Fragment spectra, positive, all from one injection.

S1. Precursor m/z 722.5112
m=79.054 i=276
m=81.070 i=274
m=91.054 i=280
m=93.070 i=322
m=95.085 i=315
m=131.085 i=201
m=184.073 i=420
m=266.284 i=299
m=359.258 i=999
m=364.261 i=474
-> The ion is C41H73NO7P+. Class: Glycerophospholipids. Retention 6.8 min.
Peak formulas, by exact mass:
  m/z 79.054 C6H7+
  m/z 81.070 C6H9+
  m/z 91.054 C7H7+
  m/z 93.070 C7H9+
  m/z 95.085 C7H11+
  m/z 131.085 C10H11+
  m/z 184.073 C5H15NO4P+
  m/z 266.284 C18H36N+
  m/z 359.258 C23H35O3+
  m/z 364.261 C18H39NO4P+

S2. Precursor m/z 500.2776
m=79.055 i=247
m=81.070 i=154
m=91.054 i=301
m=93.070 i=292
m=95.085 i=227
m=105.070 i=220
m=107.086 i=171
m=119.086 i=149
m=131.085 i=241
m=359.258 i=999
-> [M+H]+ of LPE 20:5, C25H42NO7P (rule-based lipid annotation). The chain is known only by its carbons and double bonds. Retention 6.7 min.
Peak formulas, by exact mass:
  m/z 79.055 C6H7+
  m/z 81.070 C6H9+
  m/z 91.054 C7H7+
  m/z 93.070 C7H9+
  m/z 95.085 C7H11+
  m/z 105.070 C8H9+
  m/z 107.086 C8H11+
  m/z 119.086 C9H11+
  m/z 131.085 C10H11+
  m/z 359.258 C23H35O3+

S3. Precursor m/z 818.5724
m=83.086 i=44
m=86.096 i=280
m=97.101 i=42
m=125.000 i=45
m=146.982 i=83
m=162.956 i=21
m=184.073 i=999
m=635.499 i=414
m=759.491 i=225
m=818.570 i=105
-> The ion is C45H82NNaO8P+. Class: Glycerophospholipids. Retention 8.4 min.
Peak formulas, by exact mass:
  m/z 83.086 C6H11+
  m/z 86.096 C5H12N+
  m/z 97.101 C7H13+
  m/z 146.982 C2H5NaO4P+
  m/z 759.491 C42H73NaO8P+ (C3H9N lost)
  m/z 818.570 C45H82NNaO8P+ precursor

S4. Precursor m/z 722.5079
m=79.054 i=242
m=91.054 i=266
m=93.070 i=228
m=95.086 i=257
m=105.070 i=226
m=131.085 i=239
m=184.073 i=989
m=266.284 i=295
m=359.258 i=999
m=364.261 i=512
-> The ion is C41H73NO7P+. Class: Glycerophospholipids. Retention 7.1 min.
Peak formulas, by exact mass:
  m/z 79.054 C6H7+
  m/z 91.054 C7H7+
  m/z 93.070 C7H9+
  m/z 95.086 C7H11+
  m/z 105.070 C8H9+
  m/z 131.085 C10H11+
  m/z 184.073 C5H15NO4P+
  m/z 266.284 C18H36N+
  m/z 359.258 C23H35O3+

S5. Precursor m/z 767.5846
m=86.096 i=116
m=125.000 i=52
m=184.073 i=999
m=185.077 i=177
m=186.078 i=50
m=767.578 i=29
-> No confident match or formula. Retention 7.4 min.

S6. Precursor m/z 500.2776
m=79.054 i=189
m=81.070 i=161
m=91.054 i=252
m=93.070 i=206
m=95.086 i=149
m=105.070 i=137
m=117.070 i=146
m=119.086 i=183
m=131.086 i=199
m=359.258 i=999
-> [M+H]+ of LPE 20:5, C25H42NO7P (rule-based lipid annotation). Double-bond position and branching are not determined. Retention 7.1 min.
Peak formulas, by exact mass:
  m/z 79.054 C6H7+
  m/z 81.070 C6H9+
  m/z 91.054 C7H7+
  m/z 93.070 C7H9+
  m/z 95.086 C7H11+
  m/z 105.070 C8H9+
  m/z 117.070 C9H9+
  m/z 119.086 C9H11+
  m/z 131.086 C10H11+
  m/z 359.258 C23H35O3+

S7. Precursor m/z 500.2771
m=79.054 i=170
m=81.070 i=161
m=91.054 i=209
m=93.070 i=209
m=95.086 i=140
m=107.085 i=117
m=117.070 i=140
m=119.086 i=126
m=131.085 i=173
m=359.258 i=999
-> Lipid: LPE 20:5 (C25H42NO7P, [M+H]+). Retention 8.4 min.
Peak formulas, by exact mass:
  m/z 79.054 C6H7+
  m/z 81.070 C6H9+
  m/z 91.054 C7H7+
  m/z 93.070 C7H9+
  m/z 95.086 C7H11+
  m/z 107.085 C8H11+
  m/z 117.070 C9H9+
  m/z 119.086 C9H11+
  m/z 131.085 C10H11+
  m/z 359.258 C23H35O3+

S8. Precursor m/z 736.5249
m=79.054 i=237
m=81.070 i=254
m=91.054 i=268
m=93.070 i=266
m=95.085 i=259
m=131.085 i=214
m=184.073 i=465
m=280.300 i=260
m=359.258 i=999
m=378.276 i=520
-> The ion is C42H75NO7P+. Class: Glycerophospholipids. Retention 8.2 min.
Peak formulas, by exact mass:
  m/z 79.054 C6H7+
  m/z 81.070 C6H9+
  m/z 91.054 C7H7+
  m/z 93.070 C7H9+
  m/z 95.085 C7H11+
  m/z 131.085 C10H11+
  m/z 184.073 C5H15NO4P+
  m/z 280.300 C19H38N+
  m/z 359.258 C23H35O3+
  m/z 378.276 C19H41NO4P+

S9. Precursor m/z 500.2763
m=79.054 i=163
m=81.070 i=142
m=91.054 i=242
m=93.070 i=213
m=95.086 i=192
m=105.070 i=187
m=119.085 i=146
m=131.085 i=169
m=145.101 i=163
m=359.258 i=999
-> [M+H]+ of LPE 20:5, C25H42NO7P (rule-based lipid annotation). Double-bond position and branching are not determined. Retention 8.1 min.
Peak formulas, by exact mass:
  m/z 79.054 C6H7+
  m/z 81.070 C6H9+
  m/z 91.054 C7H7+
  m/z 93.070 C7H9+
  m/z 95.086 C7H11+
  m/z 105.070 C8H9+
  m/z 119.085 C9H11+
  m/z 131.085 C10H11+
  m/z 145.101 C11H13+
  m/z 359.258 C23H35O3+

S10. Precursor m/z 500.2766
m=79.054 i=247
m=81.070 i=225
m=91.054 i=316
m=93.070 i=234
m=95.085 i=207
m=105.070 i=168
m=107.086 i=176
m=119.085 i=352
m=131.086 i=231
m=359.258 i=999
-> LPE 20:5, C25H42NO7P, [M+H]+; lysophosphatidylethanolamine by its class-specific fragments. Retention 7.0 min.
Peak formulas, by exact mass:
  m/z 79.054 C6H7+
  m/z 81.070 C6H9+
  m/z 91.054 C7H7+
  m/z 93.070 C7H9+
  m/z 95.085 C7H11+
  m/z 105.070 C8H9+
  m/z 107.086 C8H11+
  m/z 119.085 C9H11+
  m/z 131.086 C10H11+
  m/z 359.258 C23H35O3+

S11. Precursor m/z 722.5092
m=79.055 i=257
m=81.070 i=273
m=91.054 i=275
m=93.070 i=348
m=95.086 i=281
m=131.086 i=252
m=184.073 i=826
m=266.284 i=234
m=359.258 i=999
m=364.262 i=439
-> The ion is C41H73NO7P+. Class: Glycerophospholipids. Retention 7.0 min.
Peak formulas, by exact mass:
  m/z 79.055 C6H7+
  m/z 81.070 C6H9+
  m/z 91.054 C7H7+
  m/z 93.070 C7H9+
  m/z 95.086 C7H11+
  m/z 131.086 C10H11+
  m/z 184.073 C5H15NO4P+
  m/z 266.284 C18H36N+
  m/z 359.258 C23H35O3+

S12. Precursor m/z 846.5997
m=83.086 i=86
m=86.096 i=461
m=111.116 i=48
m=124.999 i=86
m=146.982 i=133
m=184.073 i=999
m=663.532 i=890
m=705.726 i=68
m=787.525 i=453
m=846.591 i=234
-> The ion is C47H86NNaO8P+. Class: Glycerophospholipids. Retention 8.2 min.
Peak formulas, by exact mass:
  m/z 83.086 C6H11+
  m/z 86.096 C5H12N+
  m/z 111.116 C8H15+
  m/z 146.982 C2H5NaO4P+
  m/z 787.525 C44H77NaO8P+ (C3H9N lost)
  m/z 846.591 C47H86NNaO8P+ precursor

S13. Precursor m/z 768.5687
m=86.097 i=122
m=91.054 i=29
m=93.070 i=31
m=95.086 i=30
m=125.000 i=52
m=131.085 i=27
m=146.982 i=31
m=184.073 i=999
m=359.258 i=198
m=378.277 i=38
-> No confident match or formula. Retention 8.2 min.

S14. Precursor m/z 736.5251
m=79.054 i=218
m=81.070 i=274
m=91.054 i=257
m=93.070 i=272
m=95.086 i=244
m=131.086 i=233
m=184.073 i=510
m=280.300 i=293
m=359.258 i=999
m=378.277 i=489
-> [M+H]+ of PC O-34:6, C42H74NO7P (rule-based lipid annotation). Sum composition; the individual chains are not resolved. Retention 8.4 min.
Peak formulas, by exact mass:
  m/z 79.054 C6H7+
  m/z 81.070 C6H9+
  m/z 91.054 C7H7+
  m/z 93.070 C7H9+
  m/z 95.086 C7H11+
  m/z 131.086 C10H11+
  m/z 184.073 C5H15NO4P+
  m/z 280.300 C19H38N+
  m/z 359.258 C23H35O3+

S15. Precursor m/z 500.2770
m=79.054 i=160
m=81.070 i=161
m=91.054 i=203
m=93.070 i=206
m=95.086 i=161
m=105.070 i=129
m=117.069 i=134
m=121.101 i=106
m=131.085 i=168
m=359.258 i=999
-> Lipid: LPE 20:5 (C25H42NO7P, [M+H]+). Retention 6.6 min.
Peak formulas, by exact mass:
  m/z 79.054 C6H7+
  m/z 81.070 C6H9+
  m/z 91.054 C7H7+
  m/z 93.070 C7H9+
  m/z 95.086 C7H11+
  m/z 105.070 C8H9+
  m/z 117.069 C9H9+
  m/z 121.101 C9H13+
  m/z 131.085 C10H11+
  m/z 359.258 C23H35O3+

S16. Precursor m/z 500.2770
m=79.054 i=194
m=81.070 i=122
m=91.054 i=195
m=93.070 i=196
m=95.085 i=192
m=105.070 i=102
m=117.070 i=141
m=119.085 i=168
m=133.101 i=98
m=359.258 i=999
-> LPE 20:5, C25H42NO7P, [M+H]+; lysophosphatidylethanolamine by its class-specific fragments. The chain is known only by its carbons and double bonds. Retention 6.9 min.
Peak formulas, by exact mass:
  m/z 79.054 C6H7+
  m/z 81.070 C6H9+
  m/z 91.054 C7H7+
  m/z 93.070 C7H9+
  m/z 95.085 C7H11+
  m/z 105.070 C8H9+
  m/z 117.070 C9H9+
  m/z 119.085 C9H11+
  m/z 133.101 C10H13+
  m/z 359.258 C23H35O3+

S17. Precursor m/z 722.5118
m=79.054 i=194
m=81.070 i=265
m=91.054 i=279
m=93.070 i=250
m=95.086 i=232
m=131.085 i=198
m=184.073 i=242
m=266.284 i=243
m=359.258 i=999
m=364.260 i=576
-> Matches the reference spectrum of PE O-36:6: C41H72NO7P, ion [M+H]+. Compound class: ether phosphatidylethanolamine. Retention 6.6 min.
Peak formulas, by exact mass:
  m/z 91.054 C7H7+
  m/z 93.070 C7H9+
  m/z 95.086 C7H11+
  m/z 131.085 C10H11+
  m/z 184.073 C5H15NO4P+
  m/z 266.284 C18H36N+
  m/z 359.258 C23H35O3+
  m/z 364.260 C18H39NO4P+

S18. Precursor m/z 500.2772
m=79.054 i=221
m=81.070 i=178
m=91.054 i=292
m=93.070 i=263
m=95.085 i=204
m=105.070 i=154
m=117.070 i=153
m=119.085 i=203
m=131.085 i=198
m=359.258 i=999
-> lysophosphatidylethanolamine; LPE 20:5; C25H42NO7P; [M+H]+. Retention 8.3 min.
Peak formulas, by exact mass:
  m/z 79.054 C6H7+
  m/z 81.070 C6H9+
  m/z 91.054 C7H7+
  m/z 93.070 C7H9+
  m/z 95.085 C7H11+
  m/z 105.070 C8H9+
  m/z 117.070 C9H9+
  m/z 119.085 C9H11+
  m/z 131.085 C10H11+
  m/z 359.258 C23H35O3+

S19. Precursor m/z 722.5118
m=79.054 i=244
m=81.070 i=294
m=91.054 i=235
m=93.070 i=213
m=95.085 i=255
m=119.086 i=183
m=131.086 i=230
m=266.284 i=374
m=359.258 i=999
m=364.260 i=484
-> C41H72NO7P, [M+H]+: PE O-36:6 or an isomer (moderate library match). Only the total of carbons and double bonds is known. Compound class: ether phosphatidylethanolamine. Retention 6.4 min.
Peak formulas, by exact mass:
  m/z 91.054 C7H7+
  m/z 93.070 C7H9+
  m/z 95.085 C7H11+
  m/z 119.086 C9H11+
  m/z 131.086 C10H11+
  m/z 266.284 C18H36N+
  m/z 359.258 C23H35O3+
  m/z 364.260 C18H39NO4P+

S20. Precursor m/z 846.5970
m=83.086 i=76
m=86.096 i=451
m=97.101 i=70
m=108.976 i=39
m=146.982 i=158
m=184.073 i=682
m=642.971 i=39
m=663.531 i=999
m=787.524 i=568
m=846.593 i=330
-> Ion formula probably C47H86NNaO8P+. Retention 8.4 min.
Peak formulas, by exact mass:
  m/z 83.086 C6H11+
  m/z 86.096 C5H12N+
  m/z 97.101 C7H13+
  m/z 146.982 C2H5NaO4P+
  m/z 787.524 C44H77NaO8P+ (C3H9N lost)
  m/z 846.593 C47H86NNaO8P+ precursor

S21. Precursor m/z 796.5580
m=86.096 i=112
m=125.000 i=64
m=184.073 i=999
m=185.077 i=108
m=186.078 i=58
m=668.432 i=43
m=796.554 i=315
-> No annotation. Retention 7.5 min.

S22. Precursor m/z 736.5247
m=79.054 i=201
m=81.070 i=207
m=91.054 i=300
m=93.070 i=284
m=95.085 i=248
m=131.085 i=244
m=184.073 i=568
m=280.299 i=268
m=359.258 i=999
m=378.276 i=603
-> Level 3: PC O-34:6 | C42H74NO7P | [M+H]+. Retention 8.5 min.
Peak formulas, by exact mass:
  m/z 79.054 C6H7+
  m/z 81.070 C6H9+
  m/z 91.054 C7H7+
  m/z 93.070 C7H9+
  m/z 95.085 C7H11+
  m/z 131.085 C10H11+
  m/z 184.073 C5H15NO4P+
  m/z 280.299 C19H38N+
  m/z 359.258 C23H35O3+
  m/z 378.276 C19H41NO4P+

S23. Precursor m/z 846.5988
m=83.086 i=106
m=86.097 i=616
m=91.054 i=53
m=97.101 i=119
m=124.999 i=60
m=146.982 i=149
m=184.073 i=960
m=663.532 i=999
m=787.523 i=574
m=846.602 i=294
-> The ion is C47H86NNaO8P+. Class: Glycerophospholipids. Retention 8.3 min.
Peak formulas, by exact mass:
  m/z 83.086 C6H11+
  m/z 86.097 C5H12N+
  m/z 91.054 C7H7+
  m/z 97.101 C7H13+
  m/z 146.982 C2H5NaO4P+
  m/z 787.523 C44H77NaO8P+ (C3H9N lost)
  m/z 846.602 C47H86NNaO8P+ precursor

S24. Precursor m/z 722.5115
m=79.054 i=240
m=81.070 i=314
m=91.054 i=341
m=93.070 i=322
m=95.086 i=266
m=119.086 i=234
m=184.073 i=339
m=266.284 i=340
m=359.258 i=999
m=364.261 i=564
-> The ion is C41H73NO7P+. Class: Glycerophospholipids. Retention 6.7 min.
Peak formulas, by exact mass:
  m/z 79.054 C6H7+
  m/z 81.070 C6H9+
  m/z 91.054 C7H7+
  m/z 93.070 C7H9+
  m/z 95.086 C7H11+
  m/z 119.086 C9H11+
  m/z 184.073 C5H15NO4P+
  m/z 266.284 C18H36N+
  m/z 359.258 C23H35O3+
  m/z 364.261 C18H39NO4P+

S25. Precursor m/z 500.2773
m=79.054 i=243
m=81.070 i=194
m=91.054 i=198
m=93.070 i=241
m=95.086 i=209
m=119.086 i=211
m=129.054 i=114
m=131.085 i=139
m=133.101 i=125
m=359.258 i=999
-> LPE 20:5, C25H42NO7P, [M+H]+; lysophosphatidylethanolamine by its class-specific fragments. Retention 6.8 min.
Peak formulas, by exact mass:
  m/z 79.054 C6H7+
  m/z 81.070 C6H9+
  m/z 91.054 C7H7+
  m/z 93.070 C7H9+
  m/z 95.086 C7H11+
  m/z 119.086 C9H11+
  m/z 129.054 C6H9O3+
  m/z 131.085 C10H11+
  m/z 133.101 C10H13+
  m/z 359.258 C23H35O3+

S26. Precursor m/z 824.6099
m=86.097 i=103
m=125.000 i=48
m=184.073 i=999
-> C47H87NO8P+; most likely C47H86NO8P as [M+H]+. No structure assigned. Class: Glycerophospholipids. Retention 8.2 min.
Peak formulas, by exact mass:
  m/z 86.097 C5H12N+
  m/z 125.000 C2H6O4P+
  m/z 184.073 C5H15NO4P+

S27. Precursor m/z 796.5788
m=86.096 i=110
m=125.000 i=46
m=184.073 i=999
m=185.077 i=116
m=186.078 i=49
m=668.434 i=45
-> Ion formula probably C45H83NO8P+. Retention 7.4 min.
Peak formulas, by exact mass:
  m/z 86.096 C5H12N+
  m/z 125.000 C2H6O4P+
  m/z 184.073 C5H15NO4P+

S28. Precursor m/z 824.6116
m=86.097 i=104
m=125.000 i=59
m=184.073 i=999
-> C47H87NO8P+; most likely C47H86NO8P as [M+H]+. No structure assigned. Class: Glycerophospholipids. Retention 8.5 min.
Peak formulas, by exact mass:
  m/z 86.097 C5H12N+
  m/z 125.000 C2H6O4P+
  m/z 184.073 C5H15NO4P+

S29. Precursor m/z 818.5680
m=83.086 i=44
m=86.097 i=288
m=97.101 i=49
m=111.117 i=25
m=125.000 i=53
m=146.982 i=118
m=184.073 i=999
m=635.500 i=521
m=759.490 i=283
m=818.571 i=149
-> The ion is C45H82NNaO8P+. Class: Glycerophospholipids. Retention 8.3 min.
Peak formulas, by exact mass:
  m/z 83.086 C6H11+
  m/z 86.097 C5H12N+
  m/z 97.101 C7H13+
  m/z 146.982 C2H5NaO4P+
  m/z 759.490 C42H73NaO8P+ (C3H9N lost)
  m/z 818.571 C45H82NNaO8P+ precursor

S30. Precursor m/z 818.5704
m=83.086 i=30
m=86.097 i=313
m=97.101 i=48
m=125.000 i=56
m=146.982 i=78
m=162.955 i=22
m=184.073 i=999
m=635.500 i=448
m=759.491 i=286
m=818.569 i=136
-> The ion is C45H82NNaO8P+. Class: Glycerophospholipids. Retention 8.4 min.
Peak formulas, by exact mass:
  m/z 86.097 C5H12N+
  m/z 97.101 C7H13+
  m/z 146.982 C2H5NaO4P+
  m/z 759.491 C42H73NaO8P+ (C3H9N lost)
  m/z 818.569 C45H82NNaO8P+ precursor

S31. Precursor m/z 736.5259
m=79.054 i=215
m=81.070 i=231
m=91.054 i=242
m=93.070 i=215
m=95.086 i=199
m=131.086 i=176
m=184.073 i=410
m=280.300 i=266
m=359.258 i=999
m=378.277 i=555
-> The ion is C42H75NO7P+. Class: Glycerophospholipids. Retention 8.3 min.
Peak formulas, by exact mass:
  m/z 79.054 C6H7+
  m/z 81.070 C6H9+
  m/z 91.054 C7H7+
  m/z 93.070 C7H9+
  m/z 95.086 C7H11+
  m/z 131.086 C10H11+
  m/z 184.073 C5H15NO4P+
  m/z 280.300 C19H38N+
  m/z 359.258 C23H35O3+

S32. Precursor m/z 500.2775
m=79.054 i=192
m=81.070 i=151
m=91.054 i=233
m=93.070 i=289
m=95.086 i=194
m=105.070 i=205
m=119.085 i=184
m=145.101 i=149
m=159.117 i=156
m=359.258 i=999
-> Lipid: LPE 20:5 (C25H42NO7P, [M+H]+). Double-bond position and branching are not determined. Retention 7.2 min.
Peak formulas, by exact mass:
  m/z 79.054 C6H7+
  m/z 81.070 C6H9+
  m/z 91.054 C7H7+
  m/z 93.070 C7H9+
  m/z 95.086 C7H11+
  m/z 105.070 C8H9+
  m/z 119.085 C9H11+
  m/z 145.101 C11H13+
  m/z 159.117 C12H15+
  m/z 359.258 C23H35O3+

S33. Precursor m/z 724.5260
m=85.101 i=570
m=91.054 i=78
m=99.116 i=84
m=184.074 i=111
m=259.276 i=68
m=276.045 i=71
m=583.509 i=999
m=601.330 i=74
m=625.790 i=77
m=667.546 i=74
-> The ion is C41H75NO7P+. Class: Glycerophospholipids. Retention 8.4 min.
Peak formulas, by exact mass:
  m/z 85.101 C6H13+
  m/z 91.054 C7H7+
  m/z 99.116 C7H15+
  m/z 184.074 C5H15NO4P+
  m/z 583.509 C39H67O3+

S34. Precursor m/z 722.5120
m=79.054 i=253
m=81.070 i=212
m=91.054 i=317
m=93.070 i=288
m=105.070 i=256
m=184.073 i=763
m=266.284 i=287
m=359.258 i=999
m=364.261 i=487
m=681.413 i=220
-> The ion is C41H73NO7P+. Class: Glycerophospholipids. Retention 7.0 min.
Peak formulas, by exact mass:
  m/z 79.054 C6H7+
  m/z 81.070 C6H9+
  m/z 91.054 C7H7+
  m/z 93.070 C7H9+
  m/z 105.070 C8H9+
  m/z 184.073 C5H15NO4P+
  m/z 266.284 C18H36N+
  m/z 359.258 C23H35O3+
  m/z 364.261 C18H39NO4P+

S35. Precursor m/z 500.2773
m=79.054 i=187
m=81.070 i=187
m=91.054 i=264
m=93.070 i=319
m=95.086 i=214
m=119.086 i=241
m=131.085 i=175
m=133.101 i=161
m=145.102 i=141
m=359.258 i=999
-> LPE 20:5, C25H42NO7P, [M+H]+; lysophosphatidylethanolamine by its class-specific fragments. Retention 6.5 min.
Peak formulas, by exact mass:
  m/z 79.054 C6H7+
  m/z 81.070 C6H9+
  m/z 91.054 C7H7+
  m/z 93.070 C7H9+
  m/z 95.086 C7H11+
  m/z 119.086 C9H11+
  m/z 131.085 C10H11+
  m/z 133.101 C10H13+
  m/z 145.102 C11H13+
  m/z 359.258 C23H35O3+

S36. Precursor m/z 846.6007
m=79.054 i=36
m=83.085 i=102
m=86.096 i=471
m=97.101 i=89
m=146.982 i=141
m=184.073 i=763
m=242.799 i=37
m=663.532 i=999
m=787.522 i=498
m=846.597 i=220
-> Ion formula probably C47H86NNaO8P+. Retention 8.4 min.
Peak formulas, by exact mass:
  m/z 83.085 C6H11+
  m/z 86.096 C5H12N+
  m/z 97.101 C7H13+
  m/z 146.982 C2H5NaO4P+
  m/z 787.522 C44H77NaO8P+ (C3H9N lost)
  m/z 846.597 C47H86NNaO8P+ precursor

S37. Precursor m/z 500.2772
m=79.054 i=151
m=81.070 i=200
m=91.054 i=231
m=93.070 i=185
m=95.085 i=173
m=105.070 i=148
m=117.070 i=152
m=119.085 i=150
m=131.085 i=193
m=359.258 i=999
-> LPE 20:5, C25H42NO7P, [M+H]+; lysophosphatidylethanolamine by its class-specific fragments. Retention 8.4 min.
Peak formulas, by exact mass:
  m/z 79.054 C6H7+
  m/z 81.070 C6H9+
  m/z 91.054 C7H7+
  m/z 93.070 C7H9+
  m/z 95.085 C7H11+
  m/z 105.070 C8H9+
  m/z 117.070 C9H9+
  m/z 119.085 C9H11+
  m/z 131.085 C10H11+
  m/z 359.258 C23H35O3+

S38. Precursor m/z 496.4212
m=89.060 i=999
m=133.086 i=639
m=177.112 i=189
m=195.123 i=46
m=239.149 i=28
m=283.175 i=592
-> C26H58NO7+; most likely C26H54O7 as [M+NH4]+. No structure assigned. Class: Organooxygen compounds. Retention 6.7 min.
Peak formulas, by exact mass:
  m/z 195.123 C8H19O5+
  m/z 283.175 C12H27O7+
Possible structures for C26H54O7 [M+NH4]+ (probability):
  3,6,9,12,15,18-Hexaoxadotriacontan-1-ol, CCCCCCCCCCCCCCOCCOCCOCCOCCOCCOCCO 0.30
  CCCCCCCCCCCCC(C)OCCOCCOCCOCCOCCOCCO (in silico) 0.07
  something else 0.63

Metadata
Organism or sample type: Tunicata
Acquired on: 6545 Q-TOF LC/MS
Study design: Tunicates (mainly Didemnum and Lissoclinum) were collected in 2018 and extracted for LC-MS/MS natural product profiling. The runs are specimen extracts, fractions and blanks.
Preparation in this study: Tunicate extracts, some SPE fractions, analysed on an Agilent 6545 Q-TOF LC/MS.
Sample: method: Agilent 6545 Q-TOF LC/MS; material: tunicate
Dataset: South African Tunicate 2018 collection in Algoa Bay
